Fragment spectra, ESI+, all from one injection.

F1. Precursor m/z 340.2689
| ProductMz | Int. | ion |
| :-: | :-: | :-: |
| 69.0706 | 69 | C5H9+ |
| 85.1018 | 351 | C6H13+ |
| 89.0602 | 1000 | C4H9O2+ |
| 100.1123 | 215 |  |
| 133.0858 | 402 | C6H13O3+ |
| 173.1536 | 110 | C10H21O2+ |
| 177.1118 | 111 | C8H17O4+ |
| 239.1491 | 140 | C10H23O6+ |
| 323.2426 | 823 | C16H35O6+ |
| 324.2456 | 150 |  |
The ion is C16H38NO6+. Likely class: Organooxygen compounds. Retention 589 s.

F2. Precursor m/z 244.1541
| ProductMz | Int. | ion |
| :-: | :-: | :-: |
| 55.0552 | 78 | C4H7+ |
| 57.0708 | 40 | C4H9+ |
| 81.0706 | 38 |  |
| 84.0814 | 1000 | C5H10N+ |
| 85.0846 | 40 |  |
| 128.0711 | 53 | C6H10NO2+ |
| 144.1018 | 658 | C7H14NO2+ |
| 145.1049 | 46 |  |
| 225.1419 | 108 |  |
| 226.1796 | 82 |  |
The ion is C12H22NO4+. Retention 520 s.

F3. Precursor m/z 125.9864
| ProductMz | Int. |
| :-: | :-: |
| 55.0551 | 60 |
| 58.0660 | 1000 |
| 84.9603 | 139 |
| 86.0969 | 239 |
No annotation. Retention 439 s.

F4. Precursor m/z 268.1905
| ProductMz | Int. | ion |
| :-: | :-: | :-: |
| 81.0706 | 213 | C6H9+ |
| 95.0860 | 259 | C7H11+ |
| 105.0703 | 294 | C8H9+ |
| 131.0854 | 213 | C10H11+ |
| 145.1011 | 229 | C11H13+ |
| 149.0967 | 289 | C10H13O+ |
| 173.1327 | 210 | C13H17+ |
| 191.1426 | 578 | C13H19O+ |
| 233.1531 | 893 | C15H21O2+ |
| 251.1643 | 1000 | C15H23O3+ |
Ion C15H26NO3+, likely [M+NH4]+ of C15H22O3; structure open. Retention 612 s.

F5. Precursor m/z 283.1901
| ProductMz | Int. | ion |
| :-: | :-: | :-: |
| 55.0551 | 134 | C4H7+ |
| 67.0549 | 77 | C5H7+ |
| 69.0706 | 99 | C5H9+ |
| 83.0861 | 60 | C6H11+ |
| 93.0704 | 68 | C7H9+ |
| 97.0286 | 82 | C5H5O2+ |
| 157.0857 | 106 | C8H13O3+ |
| 265.1794 | 1000 | C16H25O3+ |
| 266.1826 | 149 |  |
| 283.1932 | 79 | precursor |
Ion C16H27O4+, likely [M+H]+ of C16H26O4; structure open. Retention 609 s.

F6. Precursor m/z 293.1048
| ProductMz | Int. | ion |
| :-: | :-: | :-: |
| 57.0708 | 434 | C4H9+ |
| 67.0549 | 146 | C5H7+ |
| 69.0706 | 1000 | C5H9+ |
| 91.0547 | 163 | C7H7+ |
| 100.1125 | 399 | C6H14N+ |
| 105.0702 | 166 | C8H9+ |
| 107.0861 | 150 | C8H11+ |
| 115.0755 | 241 | C6H11O2+ |
| 197.0728 | 707 | C11H14ClO+ |
| 293.1048 | 883 | precursor |
[M+H]+ of C15H17ClN2O2: Climbazole, CC(C)(C)C(=O)C(Oc1ccc(Cl)cc1)n1ccnc1, or an isomer much like it. Retention 549 s.
Structure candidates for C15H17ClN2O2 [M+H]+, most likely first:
Climbazole, CC(C)(C)C(=O)C(Oc1ccc(Cl)cc1)n1ccnc1, p=0.31
something else, p=0.69

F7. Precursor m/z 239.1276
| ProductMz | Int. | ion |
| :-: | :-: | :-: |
| 55.0551 | 284 | C4H7+ |
| 85.0289 | 1000 | C4H5O2+ |
| 89.0601 | 311 | C4H9O2+ |
| 95.0859 | 316 | C7H11+ |
| 97.0652 | 351 | C6H9O+ |
| 125.0962 | 469 | C8H13O+ |
| 137.0962 | 387 | C9H13O+ |
| 197.1727 | 380 |  |
| 198.1852 | 802 |  |
| 221.1169 | 212 | C13H17O3+ |
Ion C13H19O4+, likely [M+H]+ of C13H18O4; structure open. Retention 407 s.

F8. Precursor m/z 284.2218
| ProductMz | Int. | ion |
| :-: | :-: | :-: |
| 55.0551 | 204 | C4H7+ |
| 67.0551 | 139 | C5H7+ |
| 69.0707 | 534 | C5H9+ |
| 95.0495 | 142 | C6H7O+ |
| 98.0968 | 148 | C6H12N+ |
| 126.0915 | 1000 | C7H12NO+ |
| 184.1333 | 139 | C10H18NO2+ |
| 195.1020 | 203 |  |
| 265.1801 | 185 |  |
| 266.2112 | 258 | C16H28NO2+ |
The ion is C16H30NO3+. Retention 576 s.

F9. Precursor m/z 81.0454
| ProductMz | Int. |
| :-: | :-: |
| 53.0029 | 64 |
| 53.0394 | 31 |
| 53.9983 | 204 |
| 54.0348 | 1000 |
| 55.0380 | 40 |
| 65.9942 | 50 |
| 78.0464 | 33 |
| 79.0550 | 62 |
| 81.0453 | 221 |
No confident match or formula. Retention 647 s.

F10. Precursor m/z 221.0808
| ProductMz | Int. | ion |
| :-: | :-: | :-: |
| 87.0445 | 33 | C4H7O2+ |
| 91.0546 | 44 | C7H7+ |
| 107.0493 | 29 | C7H7O+ |
| 119.0493 | 33 | C8H7O+ |
| 135.0440 | 121 | C8H7O2+ |
| 151.0390 | 48 | C8H7O3+ |
| 163.0385 | 44 | C9H7O3+ |
| 178.0625 | 54 | C10H10O3+• |
| 206.0573 | 185 | C11H10O4+• |
| 221.0807 | 1000 | precursor |
The ion is C12H13O4+. Retention 411 s.

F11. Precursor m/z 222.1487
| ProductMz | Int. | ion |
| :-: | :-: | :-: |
| 69.0455 | 71 |  |
| 73.0655 | 1000 | C4H9O+ |
| 95.0860 | 70 | C7H11+ |
| 108.0812 | 67 | C7H10N+ |
| 149.0233 | 206 |  |
| 150.0913 | 260 | C9H12NO+ |
| 172.1122 | 189 | C12H14N+ |
| 190.1230 | 86 | C12H16NO+ |
| 205.1701 | 73 |  |
| 222.1485 | 446 | precursor |
The ion is C13H20NO2+. Retention 615 s.

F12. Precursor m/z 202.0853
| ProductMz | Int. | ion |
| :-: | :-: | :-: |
| 68.0250 | 77 |  |
| 69.0454 | 49 | C3H5N2+ |
| 79.0064 | 107 |  |
| 104.0014 | 110 |  |
| 110.0464 | 41 |  |
| 146.0227 | 1000 |  |
| 185.0425 | 32 |  |
| 186.0496 | 45 |  |
| 202.0853 | 331 | precursor |
The ion is C7H13ClN5+. Likely class: Triazines. Retention 433 s.

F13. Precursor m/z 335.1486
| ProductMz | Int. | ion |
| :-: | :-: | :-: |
| 91.0549 | 249 | C7H7+ |
| 95.0861 | 304 | C7H11+ |
| 100.1125 | 248 |  |
| 113.0601 | 289 | C6H9O2+ |
| 207.1015 | 487 | C12H15O3+ |
| 235.0963 | 986 | C13H15O4+ |
| 249.1114 | 488 |  |
| 275.1277 | 434 | C16H19O4+ |
| 317.1374 | 381 |  |
| 335.1485 | 1000 | precursor |
The ion is C18H23O6+. Retention 478 s.

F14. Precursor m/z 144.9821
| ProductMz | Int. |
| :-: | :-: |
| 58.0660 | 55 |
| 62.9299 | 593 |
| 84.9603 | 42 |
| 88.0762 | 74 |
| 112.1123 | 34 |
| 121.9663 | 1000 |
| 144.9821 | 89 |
Unassigned. Retention 461 s.

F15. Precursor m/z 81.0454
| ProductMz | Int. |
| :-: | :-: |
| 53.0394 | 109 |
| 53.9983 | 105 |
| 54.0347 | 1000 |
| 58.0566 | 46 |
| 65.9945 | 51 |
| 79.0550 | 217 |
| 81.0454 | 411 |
Unknown. Retention 498 s.

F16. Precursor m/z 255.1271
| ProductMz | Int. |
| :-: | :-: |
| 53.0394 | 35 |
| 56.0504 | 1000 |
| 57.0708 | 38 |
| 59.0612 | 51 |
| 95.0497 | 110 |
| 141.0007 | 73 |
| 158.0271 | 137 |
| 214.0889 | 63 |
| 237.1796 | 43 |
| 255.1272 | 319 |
No annotation. Retention 592 s.

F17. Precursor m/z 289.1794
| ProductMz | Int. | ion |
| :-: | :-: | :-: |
| 81.0707 | 235 | C6H9+ |
| 95.0496 | 173 | C6H7O+ |
| 105.0703 | 161 | C8H9+ |
| 109.0651 | 802 | C7H9O+ |
| 137.0600 | 163 | C8H9O2+ |
| 151.0753 | 244 | C9H11O2+ |
| 215.1073 | 145 | C14H15O2+ |
| 233.1170 | 332 | C14H17O3+ |
| 271.1695 | 246 | C18H23O2+ |
| 289.1795 | 1000 | precursor |
The ion is C18H25O3+. Retention 460 s.

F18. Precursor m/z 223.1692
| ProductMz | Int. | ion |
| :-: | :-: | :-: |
| 55.0187 | 293 | C3H3O+ |
| 81.0705 | 186 | C6H9+ |
| 91.0548 | 147 | C7H7+ |
| 93.0704 | 238 | C7H9+ |
| 97.0652 | 1000 | C6H9O+ |
| 107.0856 | 129 | C8H11+ |
| 121.1013 | 143 | C9H13+ |
| 149.0233 | 292 |  |
| 159.9693 | 155 |  |
| 165.1274 | 132 | C11H17O+ |
Ion C14H23O2+, likely [M+H]+ of C14H22O2; structure open. Retention 452 s.

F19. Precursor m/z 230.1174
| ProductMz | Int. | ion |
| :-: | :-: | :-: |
| 91.0547 | 457 | C7H7+ |
| 95.0496 | 152 | C6H7O+ |
| 117.0700 | 141 | C9H9+ |
| 129.0701 | 139 | C10H9+ |
| 141.0004 | 115 |  |
| 157.1011 | 154 | C12H13+ |
| 158.0268 | 211 |  |
| 213.0908 | 1000 | C14H13O2+ |
| 214.0920 | 264 |  |
| 230.1173 | 382 | precursor |
The ion is C14H16NO2+. Retention 430 s.

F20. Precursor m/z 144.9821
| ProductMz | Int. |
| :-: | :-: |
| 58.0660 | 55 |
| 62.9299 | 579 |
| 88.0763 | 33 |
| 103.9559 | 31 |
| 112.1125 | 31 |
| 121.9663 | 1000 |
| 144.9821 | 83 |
Unknown. Retention 629 s.

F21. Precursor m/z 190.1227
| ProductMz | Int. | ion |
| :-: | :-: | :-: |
| 59.0501 | 85 | C3H7O+ |
| 65.0392 | 48 | C5H5+ |
| 79.0548 | 107 | C6H7+ |
| 86.0607 | 74 | C4H8NO+ |
| 98.0604 | 39 |  |
| 103.0544 | 46 | C8H7+ |
| 105.0702 | 1000 | C8H9+ |
| 106.0734 | 81 |  |
| 149.0232 | 237 |  |
| 190.1224 | 585 | precursor |
The ion is C12H16NO+. Retention 421 s.

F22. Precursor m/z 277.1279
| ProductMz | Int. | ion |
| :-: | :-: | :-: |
| 68.9979 | 133 | C3HO2+ |
| 69.0342 | 51 |  |
| 105.0187 | 45 | C3H5O4+ |
| 111.0079 | 46 | C5H3O3+ |
| 129.0183 | 64 | C5H5O4+ |
| 133.0496 | 144 | C5H9O4+ |
| 157.0495 | 1000 | C7H9O4+ |
| 158.0531 | 85 |  |
| 203.0911 | 73 | C9H15O5+ |
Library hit: Triethyl citrate; C12H20O7; [M+H]+; CCOC(=O)CC(O)(CC(=O)OCC)C(=O)OCC. Belongs to Organic acids and derivatives > Carboxylic acids and derivatives. Retention 463 s.

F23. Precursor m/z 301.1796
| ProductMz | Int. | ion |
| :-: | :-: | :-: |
| 91.0546 | 219 | C7H7+ |
| 97.0652 | 224 | C6H9O+ |
| 105.0700 | 185 | C8H9+ |
| 121.0649 | 1000 | C8H9O+ |
| 135.0803 | 169 | C9H11O+ |
| 147.0804 | 248 | C10H11O+ |
| 149.0961 | 232 | C10H13O+ |
| 173.0961 | 200 | C12H13O+ |
| 283.1700 | 635 | C19H23O2+ |
| 301.1798 | 671 | precursor |
Ion C19H25O3+, likely [M+H]+ of C19H24O3; structure open. Likely class: Steroids and steroid derivatives. Retention 435 s.
Structure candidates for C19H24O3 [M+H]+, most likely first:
CC12C=CC(=O)C=C1CCC1C2C(O)CC2(C)C(=O)CCC12, p=0.14
CC12C=CC(=O)CC1=CC(O)C1C2CCC2(C)C(=O)CCC12, p=0.04
CC12C=CC(=O)C=C1CCC1C2CC(O)C2(C)C(=O)CCC12, p=0.03
14-Hydroxyandrosta-1,4-diene-3,17-dione, CC12C=CC(=O)C=C1CCC1C2CCC2(C)C(=O)CCC12O, p=0.03
something else, p=0.76

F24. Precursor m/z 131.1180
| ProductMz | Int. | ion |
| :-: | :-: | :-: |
| 53.0030 | 212 | C3HO+ |
| 57.0708 | 1000 | C4H9+ |
| 58.0660 | 296 | C3H8N+ |
| 72.0815 | 217 | C4H10N+ |
| 74.0971 | 142 | C4H12N+ |
| 75.0560 | 61 | C2H7N2O+ |
| 85.1017 | 960 |  |
| 86.1049 | 124 |  |
| 103.0868 | 146 | C4H11N2O+ |
| 131.1177 | 226 | precursor |
Ion C6H15N2O+, likely [M+H]+ of C6H14N2O; structure open. Retention 427 s.
Structure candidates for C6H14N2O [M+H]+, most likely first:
N-butyl-N-ethylnitrous amide, CCCCN(CC)N=O, p=0.31
something else, p=0.69

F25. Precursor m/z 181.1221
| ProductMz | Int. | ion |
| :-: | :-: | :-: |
| 55.0551 | 115 | C4H7+ |
| 56.9656 | 181 |  |
| 80.0500 | 134 |  |
| 93.0703 | 187 | C7H9+ |
| 95.0861 | 122 | C7H11+ |
| 107.0858 | 217 | C8H11+ |
| 121.1015 | 154 | C9H13+ |
| 135.1168 | 169 | C10H15+ |
| 163.1116 | 116 | C11H15O+ |
| 181.1222 | 1000 | precursor |
Ion C11H17O2+, likely [M+H]+ of C11H16O2; structure open. Retention 540 s.

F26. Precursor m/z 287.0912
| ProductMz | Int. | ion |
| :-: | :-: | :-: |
| 91.0547 | 1000 | C7H7+ |
| 92.0580 | 55 |  |
| 167.0341 | 93 | C8H7O4+ |
| 189.0161 | 51 |  |
| 213.0908 | 252 | C14H13O2+ |
| 226.0619 | 84 |  |
| 241.0858 | 523 | C15H13O3+ |
| 242.0889 | 85 |  |
| 269.0804 | 166 | C16H13O4+ |
| 287.0911 | 210 | precursor |
Ion C16H15O5+, likely [M+H]+ of C16H14O5; structure open. Retention 414 s.

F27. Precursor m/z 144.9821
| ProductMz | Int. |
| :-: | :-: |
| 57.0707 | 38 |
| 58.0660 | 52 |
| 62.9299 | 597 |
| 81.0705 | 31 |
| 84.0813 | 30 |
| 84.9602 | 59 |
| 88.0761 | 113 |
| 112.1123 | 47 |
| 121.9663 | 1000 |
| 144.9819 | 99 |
No confident match or formula. Retention 451 s.

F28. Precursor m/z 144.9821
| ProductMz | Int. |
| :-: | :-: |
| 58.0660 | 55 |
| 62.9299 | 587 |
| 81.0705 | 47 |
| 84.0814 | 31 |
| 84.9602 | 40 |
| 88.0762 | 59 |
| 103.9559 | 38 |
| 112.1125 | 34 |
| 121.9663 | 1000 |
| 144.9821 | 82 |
No annotation. Retention 441 s.

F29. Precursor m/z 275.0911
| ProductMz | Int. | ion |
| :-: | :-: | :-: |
| 69.0342 | 84 | C4H5O+ |
| 91.0547 | 146 | C7H7+ |
| 105.0701 | 81 | C8H9+ |
| 131.0855 | 130 | C10H11+ |
| 145.0284 | 103 | C9H5O2+ |
| 177.0548 | 204 | C10H9O3+ |
| 215.0700 | 233 | C13H11O3+ |
| 232.1336 | 92 |  |
| 247.0960 | 158 | C14H15O4+ |
| 275.0909 | 1000 | precursor |
The ion is C15H15O5+. Retention 482 s.
Structure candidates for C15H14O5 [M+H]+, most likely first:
COc1cc(C=CC(=O)OCc2ccco2)ccc1O, p=0.42
something else, p=0.58

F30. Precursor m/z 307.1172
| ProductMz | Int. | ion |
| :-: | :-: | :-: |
| 71.0499 | 133 | C4H7O+ |
| 99.0444 | 1000 | C5H7O2+ |
| 201.0904 | 110 |  |
| 229.0860 | 115 | C14H13O3+ |
| 247.0963 | 117 | C14H15O4+ |
| 257.0804 | 162 |  |
| 261.1118 | 325 | C15H17O4+ |
| 275.0920 | 111 | C15H15O5+ |
| 289.1079 | 120 | C16H17O5+ |
| 307.1175 | 162 | precursor |
The ion is C16H19O6+. Retention 441 s.

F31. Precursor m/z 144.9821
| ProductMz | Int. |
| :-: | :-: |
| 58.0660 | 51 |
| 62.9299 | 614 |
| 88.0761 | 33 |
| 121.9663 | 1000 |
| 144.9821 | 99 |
Unassigned. Retention 609 s.

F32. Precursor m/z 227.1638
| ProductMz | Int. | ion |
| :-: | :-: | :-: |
| 57.0707 | 216 | C4H9+ |
| 68.9978 | 51 | C3HO2+ |
| 69.0706 | 67 | C5H9+ |
| 95.0608 | 128 |  |
| 96.0635 | 71 |  |
| 153.0910 | 44 | C9H13O2+ |
| 208.1887 | 274 |  |
| 209.1533 | 1000 | C13H21O2+ |
| 210.1566 | 153 |  |
| 227.1648 | 40 | precursor |
Ion C13H23O3+, likely [M+H]+ of C13H22O3; structure open. Retention 482 s.

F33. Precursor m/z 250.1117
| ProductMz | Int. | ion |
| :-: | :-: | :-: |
| 59.0501 | 342 |  |
| 69.0706 | 430 | C5H9+ |
| 79.0548 | 155 | C6H7+ |
| 91.0546 | 149 | C7H7+ |
| 105.0701 | 136 | C8H9+ |
| 107.0861 | 113 | C8H11+ |
| 134.0463 | 370 | C5H4N5+ |
| 182.0494 | 1000 | C6H8N5S+ |
| 194.0501 | 171 | C7H8N5S+ |
| 250.1123 | 543 | precursor |
Ion C11H16N5S+, likely [M+H]+ of C11H15N5S; structure open. Retention 526 s.
Structure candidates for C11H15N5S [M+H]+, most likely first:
N-(3-methylbut-2-enyl)-2-methylsulfanyl-7H-purin-6-amine, CSc1nc(NCC=C(C)C)c2[nH]cnc2n1, p=0.52
something else, p=0.48

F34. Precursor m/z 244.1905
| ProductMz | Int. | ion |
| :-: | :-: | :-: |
| 55.0551 | 447 | C4H7+ |
| 57.0708 | 200 | C4H9+ |
| 67.0550 | 175 | C5H7+ |
| 69.0707 | 191 | C5H9+ |
| 81.0705 | 265 | C6H9+ |
| 83.0859 | 216 | C6H11+ |
| 95.0859 | 195 | C7H11+ |
| 163.1481 | 180 | C12H19+ |
| 180.1744 | 246 | C12H22N+ |
| 226.1798 | 1000 | C13H24NO2+ |
Ion C13H26NO3+, likely [M+H]+ of C13H25NO3; structure open. Likely class: Fatty Acyls. Retention 505 s.

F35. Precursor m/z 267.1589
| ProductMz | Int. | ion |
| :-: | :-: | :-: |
| 55.0187 | 253 | C3H3O+ |
| 55.0550 | 111 | C4H7+ |
| 79.0549 | 178 | C6H7+ |
| 81.0705 | 507 | C6H9+ |
| 107.0858 | 177 | C8H11+ |
| 109.0651 | 109 | C7H9O+ |
| 111.0445 | 130 | C6H7O2+ |
| 137.0597 | 1000 | C8H9O2+ |
| 249.1481 | 410 | C15H21O3+ |
| 267.1554 | 321 |  |
The ion is C15H23O4+. Retention 507 s.

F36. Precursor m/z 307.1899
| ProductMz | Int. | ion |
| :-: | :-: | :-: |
| 59.0612 | 68 |  |
| 67.0550 | 171 | C5H7+ |
| 81.0706 | 72 | C6H9+ |
| 109.0651 | 138 | C7H9O+ |
| 109.1015 | 1000 | C8H13+ |
| 110.1047 | 84 |  |
| 137.0596 | 60 | C8H9O2+ |
| 151.0755 | 51 | C9H11O2+ |
| 289.1797 | 59 | C18H25O3+ |
| 307.1906 | 99 | precursor |
The ion is C18H27O4+. Retention 458 s.

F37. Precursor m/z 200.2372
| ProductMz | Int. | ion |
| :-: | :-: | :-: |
| 55.0551 | 72 | C4H7+ |
| 55.9352 | 38 |  |
| 57.0708 | 227 | C4H9+ |
| 69.0455 | 80 |  |
| 69.0705 | 48 | C5H9+ |
| 71.0862 | 75 | C5H11+ |
| 95.0162 | 39 |  |
| 156.1385 | 41 |  |
| 158.1540 | 53 |  |
| 200.2372 | 1000 | precursor |
The ion is C13H30N+. Retention 635 s.

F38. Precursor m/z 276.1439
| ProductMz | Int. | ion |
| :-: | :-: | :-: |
| 69.0343 | 1000 | C4H5O+ |
| 70.0375 | 40 |  |
| 87.0446 | 70 | C4H7O2+ |
| 107.0858 | 30 |  |
| 155.0701 | 285 | C8H11O3+ |
| 173.0808 | 55 | C8H13O4+ |
| 259.1160 | 108 |  |
| 276.1446 | 33 | precursor |
Ion C12H22NO6+, likely [M+NH4]+ of C12H18O6; structure open. Retention 457 s.
Structure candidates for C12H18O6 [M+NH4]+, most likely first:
3,8,12-trimethyl-1,5,9-trioxacyclododecane-2,6,10-trione, CC1CC(=O)OCC(C)C(=O)OC(C)CC(=O)O1, p=0.10
C=C(C)C(=O)OCC(O)C(O)COC(=O)C(=C)C, p=0.08
4,8,12-trimethyl-1,5,9-trioxacyclododecane-2,6,10-trione, CC1CC(=O)OC(C)CC(=O)OC(C)CC(=O)O1, p=0.08
CC=CC(=O)OCC(O)C(O)COC(=O)C=CC, p=0.07
3-[3-[(Z)-but-2-enoyl]oxybutanoyloxy]butanoic acid, CC=CC(=O)OC(C)CC(=O)OC(C)CC(=O)O, p=0.05
something else, p=0.62

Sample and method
Study organism: Water
Preparation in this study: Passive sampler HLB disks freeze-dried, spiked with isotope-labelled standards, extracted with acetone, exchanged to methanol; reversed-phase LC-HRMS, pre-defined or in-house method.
This injection: method: pre-defined method, reversed-phase LC-HRMS; material: river water passive sampler extract
Repository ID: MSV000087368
